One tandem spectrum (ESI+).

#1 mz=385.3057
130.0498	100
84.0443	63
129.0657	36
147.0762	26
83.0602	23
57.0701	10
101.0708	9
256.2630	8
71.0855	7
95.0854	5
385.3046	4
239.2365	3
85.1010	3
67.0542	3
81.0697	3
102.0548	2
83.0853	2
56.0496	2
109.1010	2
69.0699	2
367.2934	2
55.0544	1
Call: Gln-C16:0, C21H40N2O4, [M+H]+, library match (level 2). SMILES CCCCCCCCCCCCCCCC(=O)NC(CCC(N)=O)C(=O)O Chain, branch and double-bond positions are not determined. It comes off at 7.9 min.
Peak assignments: 55.0544 C4H7+ | 56.0496 C3H6N+ | 57.0701 C4H9+ | 67.0542 C5H7+ | 69.0699 C5H9+ | 71.0855 C5H11+ | 81.0697 C6H9+ | 83.0602 C4H7N2+ | 83.0853 C6H11+ | 84.0443 C4H6NO+ | 85.1010 C6H13+ | 95.0854 C7H11+ | 101.0708 C4H9N2O+ | 102.0548 C4H8NO2+ | 109.1010 C8H13+ | 129.0657 C5H9N2O2+ | 130.0498 C5H8NO3+ | 147.0762 C5H11N2O3+ | 256.2630 C16H34NO+ (loss of C5H7NO3) | 385.3046 C21H41N2O4+ precursor

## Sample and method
Sample origin: Mus musculus
Mass spectrometer: Q Exactive
Title: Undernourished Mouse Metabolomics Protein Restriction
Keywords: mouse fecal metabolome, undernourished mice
